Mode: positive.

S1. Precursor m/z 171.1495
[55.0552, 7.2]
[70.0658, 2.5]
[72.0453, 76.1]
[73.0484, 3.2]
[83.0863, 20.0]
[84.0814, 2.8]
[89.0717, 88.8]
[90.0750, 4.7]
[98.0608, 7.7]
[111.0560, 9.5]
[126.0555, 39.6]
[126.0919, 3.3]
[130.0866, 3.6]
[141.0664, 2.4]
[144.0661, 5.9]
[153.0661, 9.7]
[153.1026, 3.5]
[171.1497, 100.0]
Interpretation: C9H19N2O+; most likely C9H18N2O as [M+H]+. No structure assigned. tR 1376 s.
Annotated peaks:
  171.1497 = C9H19N2O+ (precursor)
  98.0608 = C5H8NO+ (C4H11N lost)
  89.0717 = C3H9N2O+ (C6H10 lost)
  83.0863 = C6H11+ (C3H8N2O lost)
  72.0453 = C3H6NO+ (C6H13N lost)
  55.0552 = C4H7+ (C5H12N2O lost)
Candidates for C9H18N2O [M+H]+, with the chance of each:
  3-Cyclohexyl-1,1-dimethylurea, CN(C)C(=O)NC1CCCCC1: 0.20
  something else: 0.80

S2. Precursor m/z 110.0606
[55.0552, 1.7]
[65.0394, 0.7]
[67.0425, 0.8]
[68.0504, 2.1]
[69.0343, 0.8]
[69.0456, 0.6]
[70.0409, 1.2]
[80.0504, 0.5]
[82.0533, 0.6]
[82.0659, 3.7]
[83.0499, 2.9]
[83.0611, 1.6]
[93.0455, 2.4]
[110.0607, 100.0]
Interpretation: Composition C6H8NO+; not identified further. tR 1378 s.
Annotated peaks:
  110.0607 = C6H8NO+ (precursor)
  83.0499 = C5H7O+ (HCN lost)
  82.0659 = C5H8N+ (CO lost)
  80.0504 = C5H6N+ (CH2O lost)
  69.0343 = C4H5O+ (C2H3N lost)
  68.0504 = C4H6N+ (C2H2O lost)
  65.0394 = C5H5+ (CH3NO lost)
  55.0552 = C4H7+ (C2HNO lost)

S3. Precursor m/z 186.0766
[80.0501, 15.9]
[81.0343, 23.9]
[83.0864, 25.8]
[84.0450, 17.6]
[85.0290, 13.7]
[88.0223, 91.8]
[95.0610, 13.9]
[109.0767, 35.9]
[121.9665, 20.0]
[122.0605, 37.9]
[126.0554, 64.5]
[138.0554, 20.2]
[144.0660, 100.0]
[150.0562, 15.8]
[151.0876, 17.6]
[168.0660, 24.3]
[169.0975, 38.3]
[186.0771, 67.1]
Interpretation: Composition C8H12NO4+; not identified further. tR 1381 s.
Annotated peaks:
  186.0771 = C8H12NO4+ (precursor)
  168.0660 = C8H10NO3+ (H2O lost)
  150.0562 = C8H8NO2+ (2 H2O lost)
  144.0660 = C6H10NO3+ (C2H2O lost)
  138.0554 = C7H8NO2+ (CH4O2 lost)
  126.0554 = C6H8NO2+ (C2H4O2 lost)
  122.0605 = C7H8NO+ (CH2O2 + H2O lost)
  85.0290 = C4H5O2+ (C4H7NO2 lost)
  84.0450 = C4H6NO+ (C4H6O3 lost)
  83.0864 = C6H11+ (C2HNO4 lost)
  81.0343 = C5H5O+ (C3H7NO3 lost)
  80.0501 = C5H6N+ (C3H6O4 lost)
Candidates, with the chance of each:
  N-Acetyl-D-Mannosamine, CC(=O)NC(C=O)C(O)C(O)C(O)CO as [M+H-2H2O]+: 0.22
  2-Acetamidoglucal, CC(=O)NC1=COC(CO)C(O)C1O as [M+H-H2O]+: 0.06
  CC(=O)NC1C2OCC(O2)C(O)C1O as [M+H-H2O]+: 0.04
  something else: 0.68

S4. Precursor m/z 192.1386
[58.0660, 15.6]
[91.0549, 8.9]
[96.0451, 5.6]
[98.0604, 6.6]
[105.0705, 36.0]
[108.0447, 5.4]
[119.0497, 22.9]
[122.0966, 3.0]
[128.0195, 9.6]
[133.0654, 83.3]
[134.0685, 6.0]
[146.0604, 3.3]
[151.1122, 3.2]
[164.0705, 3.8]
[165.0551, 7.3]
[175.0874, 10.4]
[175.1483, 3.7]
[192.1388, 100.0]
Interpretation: Composition C12H18NO+; not identified further. tR 1382 s.
Annotated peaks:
  192.1388 = C12H18NO+ (precursor)
  133.0654 = C9H9O+ (C3H9N lost)
  119.0497 = C8H7O+ (C4H11N lost)
  108.0447 = C6H6NO+ (C6H12 lost)
  105.0705 = C8H9+ (C4H9NO lost)
  98.0604 = C5H8NO+ (C7H10 lost)
  96.0451 = C5H6NO+ (C7H12 lost)
  91.0549 = C7H7+ (C5H11NO lost)
  58.0660 = C3H8N+ (C9H10O lost)

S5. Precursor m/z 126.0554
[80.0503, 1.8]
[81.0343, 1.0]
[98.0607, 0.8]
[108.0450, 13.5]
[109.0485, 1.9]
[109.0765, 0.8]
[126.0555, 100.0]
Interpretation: Composition C6H8NO2+; not identified further. Possibly formed in the source. tR 1384 s.
Annotated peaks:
  126.0555 = C6H8NO2+ (precursor)
  108.0450 = C6H6NO+ (H2O lost)
  98.0607 = C5H8NO+ (CO lost)
  81.0343 = C5H5O+ (CH3NO lost)
  80.0503 = C5H6N+ (CH2O2 lost)

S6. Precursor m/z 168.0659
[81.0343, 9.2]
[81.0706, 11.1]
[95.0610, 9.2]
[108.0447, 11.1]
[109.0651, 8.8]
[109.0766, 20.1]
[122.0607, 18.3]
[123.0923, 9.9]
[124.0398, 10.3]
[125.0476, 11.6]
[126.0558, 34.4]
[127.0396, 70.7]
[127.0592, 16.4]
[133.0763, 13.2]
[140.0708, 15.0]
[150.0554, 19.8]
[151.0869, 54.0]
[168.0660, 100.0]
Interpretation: Composition C8H10NO3+; not identified further. tR 1385 s.
Annotated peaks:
  168.0660 = C8H10NO3+ (precursor)
  150.0554 = C8H8NO2+ (H2O lost)
  140.0708 = C7H10NO2+ (CO lost)
  127.0396 = C6H7O3+ (C2H3N lost)
  126.0558 = C6H8NO2+ (C2H2O lost)
  125.0476 = C6H7NO2+•
  124.0398 = C6H6NO2+ (C2H4O lost)
  122.0607 = C7H8NO+ (CH2O2 lost)
  109.0651 = C7H9O+ (CHNO2 lost)
  108.0447 = C6H6NO+ (C2H4O2 lost)
  81.0706 = C6H9+ (C2HNO3 lost)
  81.0343 = C5H5O+ (C3H5NO2 lost)

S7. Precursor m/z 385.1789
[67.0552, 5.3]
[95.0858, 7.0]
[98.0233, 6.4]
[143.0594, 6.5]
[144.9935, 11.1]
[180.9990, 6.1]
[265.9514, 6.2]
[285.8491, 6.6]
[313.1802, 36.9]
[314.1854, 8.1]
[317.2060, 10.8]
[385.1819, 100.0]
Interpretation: Not annotated. tR 1388 s.

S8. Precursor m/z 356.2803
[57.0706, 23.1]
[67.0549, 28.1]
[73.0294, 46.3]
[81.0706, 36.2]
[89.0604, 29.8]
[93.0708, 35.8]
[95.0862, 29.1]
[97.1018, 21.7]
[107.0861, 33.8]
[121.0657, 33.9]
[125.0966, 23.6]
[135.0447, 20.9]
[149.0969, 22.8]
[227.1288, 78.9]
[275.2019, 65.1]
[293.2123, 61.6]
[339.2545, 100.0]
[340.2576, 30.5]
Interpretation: Composition C20H38NO4+; not identified further. tR 1390 s.
Annotated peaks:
  339.2545 = C20H35O4+ (NH3 lost)
  293.2123 = C18H29O3+ (C2H9NO lost)
  275.2019 = C18H27O2+ (C2H11NO2 lost)
  227.1288 = C12H19O4+ (C8H19N lost)
  149.0969 = C10H13O+
  135.0447 = C8H7O2+
  125.0966 = C8H13O+
  121.0657 = C8H9O+
  107.0861 = C8H11+
  97.1018 = C7H13+
  95.0862 = C7H11+
  93.0708 = C7H9+
  81.0706 = C6H9+
  73.0294 = C3H5O2+
  67.0549 = C5H7+
  57.0706 = C4H9+

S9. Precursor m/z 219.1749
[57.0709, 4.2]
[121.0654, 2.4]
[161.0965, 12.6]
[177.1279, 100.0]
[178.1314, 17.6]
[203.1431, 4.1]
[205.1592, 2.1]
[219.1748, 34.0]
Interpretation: C15H23O+; most likely C15H22O as [M+H]+. No structure assigned. tR 1392 s.
Annotated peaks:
  219.1748 = C15H23O+ (precursor)
  177.1279 = C12H17O+ (C3H6 lost)
  161.0965 = C11H13O+ (C4H10 lost)
  57.0709 = C4H9+ (C11H14O lost)

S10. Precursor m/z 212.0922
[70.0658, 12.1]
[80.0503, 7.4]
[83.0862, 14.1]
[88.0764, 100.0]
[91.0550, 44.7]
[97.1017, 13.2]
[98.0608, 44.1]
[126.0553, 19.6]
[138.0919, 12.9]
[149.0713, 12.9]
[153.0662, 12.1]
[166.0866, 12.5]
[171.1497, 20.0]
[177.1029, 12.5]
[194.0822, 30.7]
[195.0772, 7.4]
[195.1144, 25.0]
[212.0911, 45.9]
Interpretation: Composition C10H14NO4+; not identified further. tR 1393 s.
Annotated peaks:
  212.0911 = C10H14NO4+ (precursor)
  194.0822 = C10H12NO3+ (H2O lost)
  166.0866 = C9H12NO2+ (CH2O2 lost)
  138.0919 = C8H12NO+ (C2H2O3 lost)
  126.0553 = C6H8NO2+ (C4H6O2 lost)
  98.0608 = C5H8NO+ (C5H6O3 lost)
  97.1017 = C7H13+ (C3HNO4 lost)
  91.0550 = C7H7+ (C3H7NO4 lost)
  88.0764 = C4H10NO+ (C6H4O3 lost)
  83.0862 = C6H11+ (C4H3NO4 lost)
  80.0503 = C5H6N+ (C5H8O4 lost)
  70.0658 = C4H8N+ (C6H6O4 lost)

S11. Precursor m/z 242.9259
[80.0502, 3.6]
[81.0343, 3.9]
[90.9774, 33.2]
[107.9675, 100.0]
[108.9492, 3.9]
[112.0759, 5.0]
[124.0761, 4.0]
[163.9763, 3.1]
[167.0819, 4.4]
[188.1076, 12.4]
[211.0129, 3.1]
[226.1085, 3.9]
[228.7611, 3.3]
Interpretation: Unknown. tR 1396 s.

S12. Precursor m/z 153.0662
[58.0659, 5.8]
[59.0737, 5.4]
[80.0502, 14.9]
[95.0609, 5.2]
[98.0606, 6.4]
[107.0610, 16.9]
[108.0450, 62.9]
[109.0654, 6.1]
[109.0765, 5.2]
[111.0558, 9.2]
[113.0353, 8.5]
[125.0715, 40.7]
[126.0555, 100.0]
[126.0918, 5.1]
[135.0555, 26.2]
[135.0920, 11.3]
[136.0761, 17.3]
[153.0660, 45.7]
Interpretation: C7H9N2O2+; most likely C7H8N2O2 as [M+H]+. No structure assigned. tR 1396 s.
Annotated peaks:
  153.0660 = C7H9N2O2+ (precursor)
  135.0555 = C7H7N2O+ (H2O lost)
  126.0555 = C6H8NO2+ (HCN lost)
  125.0715 = C6H9N2O+ (CO lost)
  113.0353 = C4H5N2O2+ (C3H4 lost)
  111.0558 = C5H7N2O+ (C2H2O lost)
  109.0765 = C6H9N2+ (CO2 lost)
  108.0450 = C6H6NO+ (CH3NO lost)
  107.0610 = C6H7N2+ (CH2O2 lost)
  98.0606 = C5H8NO+ (C2HNO lost)
  95.0609 = C5H7N2+ (C2H2O2 lost)
  80.0502 = C5H6N+ (C2H3NO2 lost)

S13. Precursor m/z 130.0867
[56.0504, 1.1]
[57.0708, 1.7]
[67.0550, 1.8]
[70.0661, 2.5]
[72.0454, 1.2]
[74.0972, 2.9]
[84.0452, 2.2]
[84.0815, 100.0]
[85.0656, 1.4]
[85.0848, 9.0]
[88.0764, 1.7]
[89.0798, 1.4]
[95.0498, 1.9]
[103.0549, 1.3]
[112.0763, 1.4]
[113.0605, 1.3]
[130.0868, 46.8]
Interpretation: C6H12NO2+; most likely C6H11NO2 as [M+H]+. No structure assigned. tR 1399 s.
Annotated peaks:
  130.0868 = C6H12NO2+ (precursor)
  84.0815 = C5H10N+ (CH2O2 lost)
Candidates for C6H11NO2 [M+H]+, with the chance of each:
  Pipecolic acid, O=C(O)C1CCCCN1: 0.30
  something else: 0.70

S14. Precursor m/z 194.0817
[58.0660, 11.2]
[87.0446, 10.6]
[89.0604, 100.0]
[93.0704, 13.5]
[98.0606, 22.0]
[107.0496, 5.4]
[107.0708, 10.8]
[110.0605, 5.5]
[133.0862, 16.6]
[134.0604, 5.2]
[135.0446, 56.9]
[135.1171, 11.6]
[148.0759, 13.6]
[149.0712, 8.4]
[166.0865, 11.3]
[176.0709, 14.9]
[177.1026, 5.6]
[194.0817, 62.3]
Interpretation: Composition C10H12NO3+; not identified further. tR 1408 s.
Annotated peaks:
  194.0817 = C10H12NO3+ (precursor)
  176.0709 = C10H10NO2+ (H2O lost)
  166.0865 = C9H12NO2+ (CO lost)
  148.0759 = C9H10NO+ (CH2O2 lost)
  135.0446 = C8H7O2+ (C2H5NO lost)
  134.0604 = C8H8NO+ (C2H4O2 lost)
  110.0605 = C6H8NO+ (C4H4O2 lost)
  107.0496 = C7H7O+ (C3H5NO2 lost)
  98.0606 = C5H8NO+ (C5H4O2 lost)
  93.0704 = C7H9+ (C3H3NO3 lost)
  89.0604 = C4H9O2+ (C6H3NO lost)
  87.0446 = C4H7O2+ (C6H5NO lost)
  58.0660 = C3H8N+ (C7H4O3 lost)

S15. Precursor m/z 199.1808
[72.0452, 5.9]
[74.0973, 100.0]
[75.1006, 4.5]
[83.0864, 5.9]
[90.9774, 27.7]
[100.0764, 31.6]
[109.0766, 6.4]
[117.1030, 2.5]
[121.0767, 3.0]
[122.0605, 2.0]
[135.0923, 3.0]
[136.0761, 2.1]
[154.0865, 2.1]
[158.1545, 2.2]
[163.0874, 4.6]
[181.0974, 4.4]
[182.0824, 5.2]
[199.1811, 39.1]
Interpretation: C11H23N2O+; most likely C11H22N2O as [M+H]+. No structure assigned. Likely class: Organic carbonic acids and derivatives. tR 1415 s.
Annotated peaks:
  199.1811 = C11H23N2O+ (precursor)
  109.0766 = C6H9N2+ (C5H14O lost)
  100.0764 = C5H10NO+ (C6H13N lost)
  83.0864 = C6H11+ (C5H12N2O lost)
  74.0973 = C4H12N+ (C7H11NO lost)
  72.0452 = C3H6NO+ (C8H17N lost)
Candidates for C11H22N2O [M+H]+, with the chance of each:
  3-cyclohexyl-1,1-diethylurea, CCN(CC)C(=O)NC1CCCCC1: 0.20
  something else: 0.80

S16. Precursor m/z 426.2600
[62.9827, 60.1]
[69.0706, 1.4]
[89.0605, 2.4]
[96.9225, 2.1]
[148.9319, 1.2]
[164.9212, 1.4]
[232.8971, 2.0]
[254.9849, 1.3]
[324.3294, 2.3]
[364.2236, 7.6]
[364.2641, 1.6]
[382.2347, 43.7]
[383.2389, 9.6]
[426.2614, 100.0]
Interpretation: Unknown. tR 1420 s.

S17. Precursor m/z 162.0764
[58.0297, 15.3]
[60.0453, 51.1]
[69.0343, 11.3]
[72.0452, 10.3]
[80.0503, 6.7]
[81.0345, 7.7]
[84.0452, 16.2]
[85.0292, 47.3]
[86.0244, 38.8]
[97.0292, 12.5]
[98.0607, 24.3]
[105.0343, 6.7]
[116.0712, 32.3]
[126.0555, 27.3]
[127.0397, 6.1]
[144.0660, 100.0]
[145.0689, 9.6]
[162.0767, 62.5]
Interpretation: Composition C6H12NO4+; not identified further. tR 1421 s.
Annotated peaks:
  162.0767 = C6H12NO4+ (precursor)
  144.0660 = C6H10NO3+ (H2O lost)
  127.0397 = C6H7O3+ (H2O + NH3 lost)
  126.0555 = C6H8NO2+ (2 H2O lost)
  116.0712 = C5H10NO2+ (CH2O2 lost)
  98.0607 = C5H8NO+ (CH2O2 + H2O lost)
  97.0292 = C5H5O2+ (CH7NO2 lost)
  86.0244 = C3H4NO2+ (C3H8O2 lost)
  85.0292 = C4H5O2+ (C2H7NO2 lost)
  84.0452 = C4H6NO+ (C2H6O3 lost)
  81.0345 = C5H5O+ (CH7NO3 lost)
  80.0503 = C5H6N+ (CH6O4 lost)
  72.0452 = C3H6NO+ (C3H6O3 lost)
  69.0343 = C4H5O+ (C2H7NO3 lost)
  60.0453 = C2H6NO+ (C4H6O3 lost)
  58.0297 = C2H4NO+ (C4H8O3 lost)
Candidates, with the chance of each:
  2-amino-3,4,5,6-tetrahydroxyhexanal, NC(C=O)C(O)C(O)C(O)CO as [M+H-H2O]+: 0.11
  Glucosamine, NC1C(O)OC(CO)C(O)C1O as [M+H-H2O]+: 0.05
  3-amino-2,3-dideoxy-scyllo-inosose, NC1CC(=O)C(O)C(O)C1O as [M+H]+: 0.03
  something else: 0.81

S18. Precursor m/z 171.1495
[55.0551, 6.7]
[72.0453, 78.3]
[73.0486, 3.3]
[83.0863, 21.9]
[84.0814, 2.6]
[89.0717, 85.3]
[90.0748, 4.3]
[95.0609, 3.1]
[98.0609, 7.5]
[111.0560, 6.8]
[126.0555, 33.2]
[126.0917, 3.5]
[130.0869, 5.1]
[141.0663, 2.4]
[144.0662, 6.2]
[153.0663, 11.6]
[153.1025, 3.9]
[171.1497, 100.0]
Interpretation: C9H19N2O+; most likely C9H18N2O as [M+H]+. No structure assigned. tR 1422 s.
Annotated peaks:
  171.1497 = C9H19N2O+ (precursor)
  126.0917 = C7H12NO+ (C2H7N lost)
  98.0609 = C5H8NO+ (C4H11N lost)
  89.0717 = C3H9N2O+ (C6H10 lost)
  83.0863 = C6H11+ (C3H8N2O lost)
  72.0453 = C3H6NO+ (C6H13N lost)
  55.0551 = C4H7+ (C5H12N2O lost)
Candidates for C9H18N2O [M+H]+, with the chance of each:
  3-Cyclohexyl-1,1-dimethylurea, CN(C)C(=O)NC1CCCCC1: 0.20
  something else: 0.80

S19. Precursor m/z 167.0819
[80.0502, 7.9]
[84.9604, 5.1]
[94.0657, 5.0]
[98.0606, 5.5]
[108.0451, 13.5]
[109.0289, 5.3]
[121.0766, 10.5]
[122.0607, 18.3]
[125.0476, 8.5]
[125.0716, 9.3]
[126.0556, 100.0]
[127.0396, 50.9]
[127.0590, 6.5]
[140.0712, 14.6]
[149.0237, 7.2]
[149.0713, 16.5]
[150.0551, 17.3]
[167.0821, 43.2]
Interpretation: Composition C8H11N2O2+; not identified further. tR 1422 s.
Annotated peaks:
  167.0821 = C8H11N2O2+ (precursor)
  150.0551 = C8H8NO2+ (NH3 lost)
  149.0713 = C8H9N2O+ (H2O lost)
  140.0712 = C7H10NO2+ (HCN lost)
  126.0556 = C6H8NO2+ (C2H3N lost)
  125.0716 = C6H9N2O+ (C2H2O lost)
  122.0607 = C7H8NO+ (CH3NO lost)
  121.0766 = C7H9N2+ (CH2O2 lost)
  109.0289 = C6H5O2+ (C2H6N2 lost)
  108.0451 = C6H6NO+ (C2H5NO lost)
  98.0606 = C5H8NO+ (C3H3NO lost)
  94.0657 = C6H8N+ (C2H3NO2 lost)
  80.0502 = C5H6N+ (C3H5NO2 lost)

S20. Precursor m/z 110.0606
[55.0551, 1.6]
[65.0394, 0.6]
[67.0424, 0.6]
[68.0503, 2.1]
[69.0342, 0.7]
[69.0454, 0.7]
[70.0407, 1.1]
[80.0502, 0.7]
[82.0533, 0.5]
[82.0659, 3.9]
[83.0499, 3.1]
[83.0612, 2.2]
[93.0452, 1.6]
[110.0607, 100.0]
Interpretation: Composition C6H8NO+; not identified further. tR 1424 s.
Annotated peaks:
  110.0607 = C6H8NO+ (precursor)
  83.0499 = C5H7O+ (HCN lost)
  82.0659 = C5H8N+ (CO lost)
  80.0502 = C5H6N+ (CH2O lost)
  69.0342 = C4H5O+ (C2H3N lost)
  68.0503 = C4H6N+ (C2H2O lost)
  65.0394 = C5H5+ (CH3NO lost)
  55.0551 = C4H7+ (C2HNO lost)

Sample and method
Source: Cyrtopodium glutiniferum
Acquired on: Q Exactive Plus
Preparation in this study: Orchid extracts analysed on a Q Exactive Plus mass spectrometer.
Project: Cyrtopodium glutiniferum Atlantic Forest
